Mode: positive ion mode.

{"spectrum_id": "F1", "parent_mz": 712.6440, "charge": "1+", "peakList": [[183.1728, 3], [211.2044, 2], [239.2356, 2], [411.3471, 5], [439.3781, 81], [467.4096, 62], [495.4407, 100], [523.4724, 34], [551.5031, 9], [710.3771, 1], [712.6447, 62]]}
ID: triacylglycerol; TG 40:0; C43H82O6; [M+NH4]+. RT = 9.4 min

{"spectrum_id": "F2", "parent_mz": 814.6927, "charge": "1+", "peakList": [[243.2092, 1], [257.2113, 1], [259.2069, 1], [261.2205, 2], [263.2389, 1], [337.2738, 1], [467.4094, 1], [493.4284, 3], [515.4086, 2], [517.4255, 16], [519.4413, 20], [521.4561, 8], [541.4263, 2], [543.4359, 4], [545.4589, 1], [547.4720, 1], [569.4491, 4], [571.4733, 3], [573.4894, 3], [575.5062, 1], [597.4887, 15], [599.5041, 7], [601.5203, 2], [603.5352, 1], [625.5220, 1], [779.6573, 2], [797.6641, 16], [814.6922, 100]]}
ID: triacylglycerol; TG 48:5; C51H88O6; [M+NH4]+. RT = 9.5 min

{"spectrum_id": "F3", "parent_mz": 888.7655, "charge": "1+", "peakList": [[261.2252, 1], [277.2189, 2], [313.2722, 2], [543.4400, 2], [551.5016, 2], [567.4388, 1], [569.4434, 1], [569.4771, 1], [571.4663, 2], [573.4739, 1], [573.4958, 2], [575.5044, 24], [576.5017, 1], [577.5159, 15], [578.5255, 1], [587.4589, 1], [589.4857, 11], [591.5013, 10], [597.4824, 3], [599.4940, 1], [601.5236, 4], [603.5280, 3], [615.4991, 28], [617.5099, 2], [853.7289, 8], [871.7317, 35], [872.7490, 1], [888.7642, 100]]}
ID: C55H102NO7+; most likely C55H98O7 as [M+NH4]+. No structure assigned. RT = 9.5 min

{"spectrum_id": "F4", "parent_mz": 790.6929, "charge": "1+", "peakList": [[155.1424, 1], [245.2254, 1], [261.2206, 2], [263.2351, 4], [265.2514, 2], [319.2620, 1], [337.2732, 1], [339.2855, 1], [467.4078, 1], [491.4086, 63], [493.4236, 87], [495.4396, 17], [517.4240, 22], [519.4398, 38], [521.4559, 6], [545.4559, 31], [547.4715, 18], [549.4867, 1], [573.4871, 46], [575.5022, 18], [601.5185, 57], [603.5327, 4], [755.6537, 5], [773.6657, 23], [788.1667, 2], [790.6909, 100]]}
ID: Main product ions: 601.5185 C39H69O4+, 573.4871 C37H65O4+, 493.4236 C31H57O4+, 491.4086 C31H55O4+. Lipid: TG 46:3 (C49H88O6, [M+NH4]+). Sum composition; the individual chains are not resolved. RT = 9.6 min

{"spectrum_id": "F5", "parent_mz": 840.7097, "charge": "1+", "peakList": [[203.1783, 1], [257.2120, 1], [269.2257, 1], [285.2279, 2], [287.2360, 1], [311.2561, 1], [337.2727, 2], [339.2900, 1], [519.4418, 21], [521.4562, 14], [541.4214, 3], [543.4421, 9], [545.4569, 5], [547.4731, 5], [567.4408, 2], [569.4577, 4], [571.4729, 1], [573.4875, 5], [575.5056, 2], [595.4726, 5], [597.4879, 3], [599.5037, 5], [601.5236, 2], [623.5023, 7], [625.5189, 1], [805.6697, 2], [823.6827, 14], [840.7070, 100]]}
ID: triacylglycerol; TG 50:6; C53H90O6; [M+NH4]+. RT = 9.6 min

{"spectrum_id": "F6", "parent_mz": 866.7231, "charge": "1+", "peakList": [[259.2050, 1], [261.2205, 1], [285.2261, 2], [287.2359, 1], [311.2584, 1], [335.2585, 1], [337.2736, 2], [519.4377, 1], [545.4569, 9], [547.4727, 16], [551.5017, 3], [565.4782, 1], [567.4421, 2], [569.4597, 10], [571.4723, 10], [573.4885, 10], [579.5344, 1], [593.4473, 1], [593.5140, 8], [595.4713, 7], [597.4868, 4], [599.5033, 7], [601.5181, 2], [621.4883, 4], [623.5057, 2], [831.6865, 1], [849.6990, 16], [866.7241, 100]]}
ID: Level 3: TG 52:7 | C55H92O6 | [M+NH4]+. RT = 9.7 min

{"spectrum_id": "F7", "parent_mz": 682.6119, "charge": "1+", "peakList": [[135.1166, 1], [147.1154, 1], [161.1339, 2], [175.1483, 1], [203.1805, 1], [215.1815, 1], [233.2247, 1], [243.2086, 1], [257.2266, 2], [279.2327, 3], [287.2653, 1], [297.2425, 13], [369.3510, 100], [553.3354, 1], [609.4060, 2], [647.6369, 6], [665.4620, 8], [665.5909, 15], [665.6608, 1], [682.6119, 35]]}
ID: [M+NH4]+ of CE 18:2;O, C45H76O3. RT = 9.7 min

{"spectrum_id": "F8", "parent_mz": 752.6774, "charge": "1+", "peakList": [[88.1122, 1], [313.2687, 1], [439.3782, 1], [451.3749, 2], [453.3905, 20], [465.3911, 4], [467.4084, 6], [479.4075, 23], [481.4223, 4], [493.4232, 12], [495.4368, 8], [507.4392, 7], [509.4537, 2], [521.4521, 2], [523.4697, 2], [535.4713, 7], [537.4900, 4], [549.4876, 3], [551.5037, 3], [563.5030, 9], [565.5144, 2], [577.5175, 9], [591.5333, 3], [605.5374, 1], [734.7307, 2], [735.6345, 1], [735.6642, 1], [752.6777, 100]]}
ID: Level 3: TG 43:1 | C46H86O6 | [M+NH4]+. RT = 9.7 min

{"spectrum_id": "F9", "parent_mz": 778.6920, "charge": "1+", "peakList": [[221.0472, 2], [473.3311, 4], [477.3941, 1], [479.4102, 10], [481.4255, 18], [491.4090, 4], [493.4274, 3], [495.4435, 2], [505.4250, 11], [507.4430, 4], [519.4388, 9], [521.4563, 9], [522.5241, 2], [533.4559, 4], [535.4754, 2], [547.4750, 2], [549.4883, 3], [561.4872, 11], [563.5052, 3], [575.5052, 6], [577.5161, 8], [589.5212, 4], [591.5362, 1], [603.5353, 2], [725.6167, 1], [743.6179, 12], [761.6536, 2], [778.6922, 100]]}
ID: [M+NH4]+ of TG 45:2, C48H88O6 (rule-based lipid annotation). RT = 9.7 min

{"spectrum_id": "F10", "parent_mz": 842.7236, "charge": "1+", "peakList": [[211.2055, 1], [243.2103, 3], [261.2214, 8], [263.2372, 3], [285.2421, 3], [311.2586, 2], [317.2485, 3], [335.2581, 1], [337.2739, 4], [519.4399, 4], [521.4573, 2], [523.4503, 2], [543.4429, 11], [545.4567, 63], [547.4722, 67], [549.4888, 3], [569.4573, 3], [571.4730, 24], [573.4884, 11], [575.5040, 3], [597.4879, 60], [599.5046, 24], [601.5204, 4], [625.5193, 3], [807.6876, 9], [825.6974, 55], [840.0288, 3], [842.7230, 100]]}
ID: triacylglycerol; TG 50:5; C53H92O6; [M+NH4]+. RT = 9.7 min

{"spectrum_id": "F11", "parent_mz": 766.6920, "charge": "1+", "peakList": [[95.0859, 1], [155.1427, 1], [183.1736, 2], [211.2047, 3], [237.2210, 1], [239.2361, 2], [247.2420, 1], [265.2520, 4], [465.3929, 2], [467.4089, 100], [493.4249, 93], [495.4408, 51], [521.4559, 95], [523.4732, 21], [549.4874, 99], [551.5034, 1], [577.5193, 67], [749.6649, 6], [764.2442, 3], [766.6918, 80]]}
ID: triacylglycerol; TG 44:1; C47H88O6; [M+NH4]+. RT = 9.8 min

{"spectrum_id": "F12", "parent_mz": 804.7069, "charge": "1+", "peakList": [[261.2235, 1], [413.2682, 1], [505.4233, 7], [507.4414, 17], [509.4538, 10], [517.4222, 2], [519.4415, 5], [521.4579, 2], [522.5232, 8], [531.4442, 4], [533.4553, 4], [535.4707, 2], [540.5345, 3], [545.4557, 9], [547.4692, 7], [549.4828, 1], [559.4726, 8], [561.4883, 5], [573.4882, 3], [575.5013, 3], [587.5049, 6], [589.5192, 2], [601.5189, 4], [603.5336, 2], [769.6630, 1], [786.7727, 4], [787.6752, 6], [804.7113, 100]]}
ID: Ion formula C50H94NO6+; adduct and structure open. Class: Glycerolipids. RT = 9.8 min

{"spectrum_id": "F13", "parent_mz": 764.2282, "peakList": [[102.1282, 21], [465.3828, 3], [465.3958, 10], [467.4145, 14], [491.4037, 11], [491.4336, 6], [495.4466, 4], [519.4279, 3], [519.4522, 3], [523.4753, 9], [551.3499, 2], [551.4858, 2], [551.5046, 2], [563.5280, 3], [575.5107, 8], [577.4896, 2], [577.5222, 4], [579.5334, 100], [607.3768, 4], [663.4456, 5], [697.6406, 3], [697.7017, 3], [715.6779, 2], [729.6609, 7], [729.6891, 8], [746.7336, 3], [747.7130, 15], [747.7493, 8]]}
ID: Unknown. RT = 9.8 min

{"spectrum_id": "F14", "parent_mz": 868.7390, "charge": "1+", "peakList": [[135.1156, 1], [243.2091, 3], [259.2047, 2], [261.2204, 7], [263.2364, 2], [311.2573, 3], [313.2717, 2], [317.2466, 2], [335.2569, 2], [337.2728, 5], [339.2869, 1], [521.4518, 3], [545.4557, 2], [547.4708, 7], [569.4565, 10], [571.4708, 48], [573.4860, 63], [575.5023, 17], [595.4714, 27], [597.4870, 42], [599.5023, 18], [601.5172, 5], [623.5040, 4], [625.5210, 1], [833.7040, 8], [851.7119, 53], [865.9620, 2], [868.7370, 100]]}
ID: Level 3: TG 52:6 | C55H94O6 | [M+NH4]+. RT = 9.8 min

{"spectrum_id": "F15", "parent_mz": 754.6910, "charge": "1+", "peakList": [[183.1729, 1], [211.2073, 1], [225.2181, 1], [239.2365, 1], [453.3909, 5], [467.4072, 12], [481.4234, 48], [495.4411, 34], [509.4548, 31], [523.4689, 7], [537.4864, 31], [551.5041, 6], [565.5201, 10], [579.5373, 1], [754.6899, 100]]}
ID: triacylglycerol; TG 43:0; C46H88O6; [M+NH4]+. RT = 9.9 min

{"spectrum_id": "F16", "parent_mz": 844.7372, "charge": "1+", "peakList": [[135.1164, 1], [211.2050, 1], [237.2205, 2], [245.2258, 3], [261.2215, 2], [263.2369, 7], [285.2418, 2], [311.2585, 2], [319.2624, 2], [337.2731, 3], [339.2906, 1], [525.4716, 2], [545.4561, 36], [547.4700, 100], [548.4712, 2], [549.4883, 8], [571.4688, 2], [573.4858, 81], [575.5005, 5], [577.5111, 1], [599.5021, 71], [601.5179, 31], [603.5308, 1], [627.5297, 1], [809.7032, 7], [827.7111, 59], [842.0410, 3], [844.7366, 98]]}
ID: Level 3: TG 50:4 | C53H94O6 | [M+NH4]+. RT = 9.9 min

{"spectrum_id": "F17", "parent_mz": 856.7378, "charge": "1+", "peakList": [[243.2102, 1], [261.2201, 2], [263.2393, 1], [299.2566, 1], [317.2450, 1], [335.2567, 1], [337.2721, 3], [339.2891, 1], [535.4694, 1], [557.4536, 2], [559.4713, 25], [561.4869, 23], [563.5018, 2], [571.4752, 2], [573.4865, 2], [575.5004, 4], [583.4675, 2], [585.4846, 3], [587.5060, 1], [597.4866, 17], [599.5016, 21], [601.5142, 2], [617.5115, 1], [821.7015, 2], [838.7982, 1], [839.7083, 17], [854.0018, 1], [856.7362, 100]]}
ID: Level 3: TG 51:5 | C54H94O6 | [M+NH4]+. RT = 9.9 min

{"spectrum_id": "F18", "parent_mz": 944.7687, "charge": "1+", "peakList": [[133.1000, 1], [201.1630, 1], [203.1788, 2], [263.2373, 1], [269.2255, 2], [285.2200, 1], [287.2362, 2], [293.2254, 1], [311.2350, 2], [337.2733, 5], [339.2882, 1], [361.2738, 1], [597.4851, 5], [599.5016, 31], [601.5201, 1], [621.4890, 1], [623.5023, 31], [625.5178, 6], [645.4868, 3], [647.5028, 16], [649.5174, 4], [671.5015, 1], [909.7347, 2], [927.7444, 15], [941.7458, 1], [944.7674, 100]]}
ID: Main product ions: 927.7444 C61H99O6+, 647.5028 C43H67O4+, 625.5178 C41H69O4+, 623.5023 C41H67O4+, 599.5016 C39H67O4+, 337.2733 C21H37O3+. Lipid: TG 58:10 (C61H98O6, [M+NH4]+). RT = 9.9 min

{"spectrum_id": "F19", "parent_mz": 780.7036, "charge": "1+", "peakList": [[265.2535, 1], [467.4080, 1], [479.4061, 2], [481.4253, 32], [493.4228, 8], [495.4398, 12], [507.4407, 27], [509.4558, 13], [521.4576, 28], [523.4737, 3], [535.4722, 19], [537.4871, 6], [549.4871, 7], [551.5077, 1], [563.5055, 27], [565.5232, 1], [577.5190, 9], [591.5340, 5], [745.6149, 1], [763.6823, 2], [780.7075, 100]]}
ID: Main product ions: 563.5055 C36H67O4+, 535.4722 C34H63O4+, 521.4576 C33H61O4+, 509.4558 C32H61O4+, 507.4407 C32H59O4+, 481.4253 C30H57O4+. Level 3: TG 45:1 | C48H90O6 | [M+NH4]+. RT = 9.9 min

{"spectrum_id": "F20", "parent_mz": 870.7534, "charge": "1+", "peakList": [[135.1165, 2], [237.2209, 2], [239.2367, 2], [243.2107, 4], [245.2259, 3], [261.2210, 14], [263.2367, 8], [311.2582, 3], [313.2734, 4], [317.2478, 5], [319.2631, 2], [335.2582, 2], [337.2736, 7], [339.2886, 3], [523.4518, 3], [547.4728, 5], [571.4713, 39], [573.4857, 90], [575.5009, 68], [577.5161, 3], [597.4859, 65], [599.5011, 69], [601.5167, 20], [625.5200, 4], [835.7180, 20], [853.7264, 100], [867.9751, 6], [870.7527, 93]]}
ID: Peaks explained: 853.7264 C55H97O6+, 573.4857 C37H65O4+. triacylglycerol; TG 52:5; C55H96O6; [M+NH4]+. RT = 10.0 min

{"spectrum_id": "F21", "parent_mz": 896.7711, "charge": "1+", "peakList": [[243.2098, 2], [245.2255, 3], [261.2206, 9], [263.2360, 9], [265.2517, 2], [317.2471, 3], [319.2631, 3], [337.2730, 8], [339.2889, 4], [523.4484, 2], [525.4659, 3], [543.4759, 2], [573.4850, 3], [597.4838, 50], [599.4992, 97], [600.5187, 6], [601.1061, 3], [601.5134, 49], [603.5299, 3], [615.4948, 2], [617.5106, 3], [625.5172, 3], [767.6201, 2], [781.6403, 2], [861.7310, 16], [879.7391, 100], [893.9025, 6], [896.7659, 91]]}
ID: Level 3: TG 54:6 | C57H98O6 | [M+NH4]+. Only the total of carbons and double bonds is known. RT = 10.0 min

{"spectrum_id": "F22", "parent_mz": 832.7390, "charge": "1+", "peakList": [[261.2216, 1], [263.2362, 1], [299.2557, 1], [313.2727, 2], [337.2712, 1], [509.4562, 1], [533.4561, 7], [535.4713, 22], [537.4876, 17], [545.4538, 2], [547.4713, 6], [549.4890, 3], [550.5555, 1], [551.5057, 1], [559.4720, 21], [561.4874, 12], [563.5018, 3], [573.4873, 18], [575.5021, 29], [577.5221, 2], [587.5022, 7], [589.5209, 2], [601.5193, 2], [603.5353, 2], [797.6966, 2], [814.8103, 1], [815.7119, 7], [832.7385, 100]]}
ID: Main product ions: 575.5021 C37H67O4+, 559.4720 C36H63O4+, 535.4713 C34H63O4+. Lipid: TG 49:3 (C52H94O6, [M+NH4]+). RT = 10.1 min

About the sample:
Method: QTOF positive mode
Run type: pooled QC
Study: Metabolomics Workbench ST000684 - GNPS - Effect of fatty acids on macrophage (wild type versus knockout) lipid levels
